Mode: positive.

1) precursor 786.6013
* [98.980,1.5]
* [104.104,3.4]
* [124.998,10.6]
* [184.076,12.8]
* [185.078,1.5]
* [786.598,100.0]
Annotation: Ion formula C44H85NO8P+; adduct and structure open. Observed at 1184 s.
Assigned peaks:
- 124.998 = C2H6O4P+
- 184.076 = C12H10NO+
- 786.598 = C44H85NO8P+ precursor

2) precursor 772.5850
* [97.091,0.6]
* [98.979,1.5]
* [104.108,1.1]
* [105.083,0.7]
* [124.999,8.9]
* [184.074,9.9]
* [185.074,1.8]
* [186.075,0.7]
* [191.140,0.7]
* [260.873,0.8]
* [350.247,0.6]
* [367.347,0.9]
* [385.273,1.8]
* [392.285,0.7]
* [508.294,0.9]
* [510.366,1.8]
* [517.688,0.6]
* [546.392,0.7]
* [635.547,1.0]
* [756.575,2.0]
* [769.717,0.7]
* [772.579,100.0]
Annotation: Ion formula C43H83NO8P+; adduct and structure open. Class: Glycerophospholipids. Observed at 1402 s.
Assigned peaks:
- 104.108 = C5H14NO+
- 124.999 = C2H6O4P+
- 546.392 = C29H57NO6P+
- 772.579 = C43H83NO8P+ precursor

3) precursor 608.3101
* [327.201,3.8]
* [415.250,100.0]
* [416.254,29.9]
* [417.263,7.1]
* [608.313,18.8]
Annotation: Likely formula C24H46O16 ([M+NH4]+, ion C24H50NO16+). Observed at 247 s.
Structure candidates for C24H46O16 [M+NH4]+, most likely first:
- 0.19 O=C(O)C1OC(OCCOCCOCCOCCOCCOCCOCCOCCOCCO)C(O)C(O)C1O (in silico)
- 0.81 other
Assigned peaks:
- 415.250 = C18H39O10+
- 608.313 = C24H50NO16+ precursor

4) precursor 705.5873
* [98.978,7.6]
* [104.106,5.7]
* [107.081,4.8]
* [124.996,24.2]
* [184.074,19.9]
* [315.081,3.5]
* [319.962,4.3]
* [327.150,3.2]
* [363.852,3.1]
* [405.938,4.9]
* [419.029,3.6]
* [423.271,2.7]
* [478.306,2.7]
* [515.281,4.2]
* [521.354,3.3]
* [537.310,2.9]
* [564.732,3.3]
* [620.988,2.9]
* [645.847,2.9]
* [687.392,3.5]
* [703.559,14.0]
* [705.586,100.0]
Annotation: Fragments are those of a sphingomyelin. Mass fits SM 34:0;O2, C39H81N2O6P, as [M+H]+. Observed at 992 s.
Assigned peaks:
- 104.106 = C5H14NO+
- 107.081 = C3H11N2O2+
- 705.586 = C39H82N2O6P+ precursor

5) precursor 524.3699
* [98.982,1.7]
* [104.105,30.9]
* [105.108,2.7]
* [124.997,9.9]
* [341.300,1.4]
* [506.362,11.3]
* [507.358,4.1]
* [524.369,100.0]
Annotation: Ion formula C26H55NO7P+; adduct and structure open. Observed at 1042 s.
Assigned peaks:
- 104.105 = C5H14NO+
- 506.362 = C26H53NO6P+ (H2O lost)
- 524.369 = C26H55NO7P+ precursor

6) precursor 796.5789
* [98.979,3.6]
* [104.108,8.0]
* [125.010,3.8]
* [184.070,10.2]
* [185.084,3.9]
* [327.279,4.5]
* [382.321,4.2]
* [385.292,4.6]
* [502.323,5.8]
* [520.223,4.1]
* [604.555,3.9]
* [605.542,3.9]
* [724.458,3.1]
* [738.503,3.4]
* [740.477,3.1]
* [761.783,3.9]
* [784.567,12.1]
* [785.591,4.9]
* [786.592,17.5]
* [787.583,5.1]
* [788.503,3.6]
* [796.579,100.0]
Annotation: Precursor ion composition C45H83NO8P+; no structure assigned. Observed at 1256 s.
Assigned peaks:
- 104.108 = C5H14NO+
- 502.323 = C26H49NO6P+
- 738.503 = C41H73NO8P+ (C4H10 lost)
- 796.579 = C45H83NO8P+ precursor

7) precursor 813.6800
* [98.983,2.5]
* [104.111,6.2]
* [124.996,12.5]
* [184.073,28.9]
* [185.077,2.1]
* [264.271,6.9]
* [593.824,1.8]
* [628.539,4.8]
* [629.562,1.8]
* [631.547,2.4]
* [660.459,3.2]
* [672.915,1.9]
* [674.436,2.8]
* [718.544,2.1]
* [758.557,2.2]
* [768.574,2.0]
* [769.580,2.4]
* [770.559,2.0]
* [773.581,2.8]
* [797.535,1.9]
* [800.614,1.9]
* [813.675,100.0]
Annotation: Lipid: SM 42:2;O2 (C47H93N2O6P, [M+H]+). Observed at 1386 s.
Assigned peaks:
- 98.983 = H4O4P+
- 124.996 = C4HN2O3+
- 184.073 = C5H15NO4P+
- 628.539 = C37H75NO4P+
- 629.562 = C38H78O4P+
- 813.675 = C47H94N2O6P+ precursor

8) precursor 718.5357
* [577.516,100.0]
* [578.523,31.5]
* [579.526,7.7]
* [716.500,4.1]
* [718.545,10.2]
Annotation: Level 3: PE 34:1 | C39H76NO8P | [M+H]+. Sum composition; the individual chains are not resolved. Observed at 1372 s.
Assigned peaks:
- 577.516 = C37H69O4+
- 578.523 = C33H73NO4P+

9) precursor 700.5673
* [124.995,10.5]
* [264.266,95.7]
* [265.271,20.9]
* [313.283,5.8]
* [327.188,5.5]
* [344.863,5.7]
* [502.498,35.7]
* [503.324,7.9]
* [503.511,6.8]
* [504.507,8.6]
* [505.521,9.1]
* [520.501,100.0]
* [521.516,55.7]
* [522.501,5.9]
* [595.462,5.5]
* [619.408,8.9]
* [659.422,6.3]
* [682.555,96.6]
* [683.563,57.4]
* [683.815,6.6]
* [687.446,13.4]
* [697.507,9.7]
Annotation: HexCer 18:1;O2/16:0, C40H77NO8, [M+H]+; hexosylceramide by its class-specific fragments. Double-bond positions are not determined. Observed at 1495 s.
Assigned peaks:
- 264.266 = C18H34N+
- 502.498 = C34H64NO+
- 504.507 = C34H66NO+
- 522.501 = C37H64N+
- 682.555 = C40H76NO7+ (H2O lost)

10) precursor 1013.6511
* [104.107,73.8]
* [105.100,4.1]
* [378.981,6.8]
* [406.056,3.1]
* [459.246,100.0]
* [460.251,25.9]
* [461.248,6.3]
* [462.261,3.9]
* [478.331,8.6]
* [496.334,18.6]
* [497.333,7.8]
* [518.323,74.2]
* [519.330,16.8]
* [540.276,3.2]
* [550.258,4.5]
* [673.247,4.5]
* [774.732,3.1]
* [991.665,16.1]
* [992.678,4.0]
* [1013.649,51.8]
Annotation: Ion formula C48H100N2NaO14P2+; adduct and structure open. Observed at 920 s.
Assigned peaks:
- 104.107 = C5H14NO+
- 105.100 = C4H13N2O+
- 1013.649 = C48H100N2NaO14P2+ precursor

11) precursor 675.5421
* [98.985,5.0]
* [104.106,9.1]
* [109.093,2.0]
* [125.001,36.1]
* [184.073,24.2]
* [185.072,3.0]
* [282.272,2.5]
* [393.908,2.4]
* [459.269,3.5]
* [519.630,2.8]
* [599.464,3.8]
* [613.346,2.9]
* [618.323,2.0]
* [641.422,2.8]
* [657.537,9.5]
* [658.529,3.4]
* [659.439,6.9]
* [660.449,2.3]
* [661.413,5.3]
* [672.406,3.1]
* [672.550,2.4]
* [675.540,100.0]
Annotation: [M+H]+ of SM 32:1;O2, C37H75N2O6P (rule-based lipid annotation). Observed at 1449 s.
Assigned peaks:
- 98.985 = H4O4P+
- 104.106 = C5H14NO+
- 125.001 = C2H6O4P+
- 657.537 = C37H74N2O5P+ (H2O lost)
- 675.540 = C37H76N2O6P+ precursor

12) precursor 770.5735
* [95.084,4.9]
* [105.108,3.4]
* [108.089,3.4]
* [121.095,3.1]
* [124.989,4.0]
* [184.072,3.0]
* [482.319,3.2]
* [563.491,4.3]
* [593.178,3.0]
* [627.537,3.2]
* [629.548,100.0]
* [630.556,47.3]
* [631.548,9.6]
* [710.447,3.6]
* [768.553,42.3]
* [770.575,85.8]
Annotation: Likely formula C43H80NO8P ([M+H]+, ion C43H81NO8P+). Observed at 1269 s.
Assigned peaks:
- 95.084 = C7H11+
- 629.548 = C41H73O4+
- 630.556 = C37H77NO4P+
- 770.575 = C43H81NO8P+ precursor

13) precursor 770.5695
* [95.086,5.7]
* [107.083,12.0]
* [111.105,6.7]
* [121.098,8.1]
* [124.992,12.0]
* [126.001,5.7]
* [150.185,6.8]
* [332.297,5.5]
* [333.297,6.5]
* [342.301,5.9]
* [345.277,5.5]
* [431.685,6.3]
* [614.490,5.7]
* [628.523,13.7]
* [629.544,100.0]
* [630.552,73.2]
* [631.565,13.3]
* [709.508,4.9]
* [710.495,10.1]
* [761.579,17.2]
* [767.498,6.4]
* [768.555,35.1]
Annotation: Level 3: PE 38:3 | C43H80NO8P | [M+H]+. Observed at 1290 s.
Assigned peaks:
- 95.086 = C7H11+
- 333.297 = C19H41O4+
- 342.301 = C20H40NO3+
- 345.277 = C23H37O2+
- 614.490 = C35H69NO5P+
- 629.544 = C41H73O4+
- 630.552 = C37H77NO4P+
- 631.565 = C41H75O4+
- 709.508 = C41H74O7P+ (C2H7NO lost)

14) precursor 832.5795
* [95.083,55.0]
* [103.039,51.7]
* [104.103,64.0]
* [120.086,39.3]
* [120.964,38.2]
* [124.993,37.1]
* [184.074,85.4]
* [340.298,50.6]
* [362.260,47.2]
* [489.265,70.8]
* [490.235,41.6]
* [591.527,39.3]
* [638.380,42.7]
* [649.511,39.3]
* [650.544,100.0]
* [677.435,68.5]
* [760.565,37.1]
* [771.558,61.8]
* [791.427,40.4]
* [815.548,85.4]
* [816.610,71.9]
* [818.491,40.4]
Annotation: [M+Na]+ of PC 38:4, C46H84NO8P. Another ion of the same compound would help confirm this. Observed at 1298 s.
Assigned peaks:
- 103.039 = C4H7O3+
- 489.265 = C24H42O8P+
- 815.548 = C46H81NaO8P+ (NH3 lost)

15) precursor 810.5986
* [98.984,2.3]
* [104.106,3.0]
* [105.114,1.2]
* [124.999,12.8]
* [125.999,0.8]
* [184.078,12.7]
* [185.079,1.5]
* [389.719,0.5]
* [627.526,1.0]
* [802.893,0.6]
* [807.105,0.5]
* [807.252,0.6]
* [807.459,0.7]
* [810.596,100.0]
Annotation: [M+H]+ of PC 38:4, C46H84NO8P. Observed at 1297 s.
Assigned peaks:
- 98.984 = H4O4P+
- 104.106 = C5H14NO+
- 124.999 = C2H6O4P+
- 810.596 = C46H85NO8P+ precursor

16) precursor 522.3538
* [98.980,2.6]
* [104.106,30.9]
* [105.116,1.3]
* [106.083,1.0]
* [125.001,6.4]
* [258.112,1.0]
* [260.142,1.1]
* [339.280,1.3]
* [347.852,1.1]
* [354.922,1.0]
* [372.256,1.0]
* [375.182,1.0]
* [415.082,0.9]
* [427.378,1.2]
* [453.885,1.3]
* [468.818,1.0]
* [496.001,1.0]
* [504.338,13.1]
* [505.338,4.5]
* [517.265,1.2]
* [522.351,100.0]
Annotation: Ion formula C26H53NO7P+; adduct and structure open. Observed at 964 s.
Assigned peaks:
- 104.106 = C5H14NO+
- 427.378 = C26H51O4+ (H2NO3P lost)
- 504.338 = C26H51NO6P+ (H2O lost)
- 522.351 = C26H53NO7P+ precursor

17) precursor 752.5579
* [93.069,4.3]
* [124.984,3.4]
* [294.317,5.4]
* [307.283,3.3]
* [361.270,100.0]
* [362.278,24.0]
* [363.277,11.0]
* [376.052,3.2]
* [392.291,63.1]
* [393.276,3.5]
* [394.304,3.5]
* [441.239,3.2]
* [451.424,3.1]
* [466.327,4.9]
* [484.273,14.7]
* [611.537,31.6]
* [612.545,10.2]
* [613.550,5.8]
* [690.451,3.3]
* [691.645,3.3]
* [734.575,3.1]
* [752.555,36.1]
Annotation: [M+H]+ of PE O-38:5, C43H78NO7P. Observed at 1517 s.
Assigned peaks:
- 93.069 = C7H9+
- 294.317 = C20H40N+
- 361.270 = C23H37O3+
- 362.278 = C19H41NO3P+
- 466.327 = C23H49NO6P+
- 611.537 = C41H71O3+
- 612.545 = C37H75NO3P+
- 752.555 = C43H79NO7P+ precursor

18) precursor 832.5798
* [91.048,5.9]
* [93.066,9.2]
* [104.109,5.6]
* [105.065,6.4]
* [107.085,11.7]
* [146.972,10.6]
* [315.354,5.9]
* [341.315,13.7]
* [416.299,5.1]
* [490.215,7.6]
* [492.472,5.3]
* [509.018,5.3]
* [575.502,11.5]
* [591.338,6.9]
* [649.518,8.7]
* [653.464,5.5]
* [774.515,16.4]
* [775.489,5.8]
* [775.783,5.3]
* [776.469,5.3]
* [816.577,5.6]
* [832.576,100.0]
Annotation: [M+Na]+ of PC 38:4, C46H84NO8P. Another ion of the same compound would help confirm this. Observed at 1329 s.
Assigned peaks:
- 107.085 = C8H11+
- 591.338 = C31H53NaO7P+
- 653.464 = C39H67NaO4P+
- 832.576 = C46H84NNaO8P+ precursor

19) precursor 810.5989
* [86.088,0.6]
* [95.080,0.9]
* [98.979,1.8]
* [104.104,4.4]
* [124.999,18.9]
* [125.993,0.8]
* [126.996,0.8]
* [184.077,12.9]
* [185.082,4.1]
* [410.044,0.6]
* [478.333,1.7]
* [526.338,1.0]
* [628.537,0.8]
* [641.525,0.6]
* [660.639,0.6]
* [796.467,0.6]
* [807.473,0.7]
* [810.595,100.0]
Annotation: [M+H]+ of PC 38:4, C46H84NO8P. Observed at 1333 s.
Assigned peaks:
- 124.999 = C2H6O4P+
- 184.077 = C12H10NO+
- 810.595 = C46H85NO8P+ precursor

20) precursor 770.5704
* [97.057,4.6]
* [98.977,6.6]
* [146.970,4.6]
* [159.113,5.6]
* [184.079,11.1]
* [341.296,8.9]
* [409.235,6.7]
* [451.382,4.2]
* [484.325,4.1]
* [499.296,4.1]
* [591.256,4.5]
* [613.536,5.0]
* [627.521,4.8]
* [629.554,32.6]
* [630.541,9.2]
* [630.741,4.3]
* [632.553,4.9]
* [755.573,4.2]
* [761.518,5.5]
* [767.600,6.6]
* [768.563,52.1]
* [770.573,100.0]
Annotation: Lipid: PE 38:3 (C43H80NO8P, [M+H]+). Observed at 1327 s.
Assigned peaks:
- 629.554 = C41H73O4+
- 770.573 = C43H81NO8P+ precursor

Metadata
Species: Homo sapiens
Acquired on: micrOTOF-Q II
Extract: acetonitrile-methanol (1:1)
Material: blood
Method: reverse phase C18, ESI positive, micrOTOF-Q II
Clinical group: COVID-19 (SARS-CoV-2), hospitalized
Project: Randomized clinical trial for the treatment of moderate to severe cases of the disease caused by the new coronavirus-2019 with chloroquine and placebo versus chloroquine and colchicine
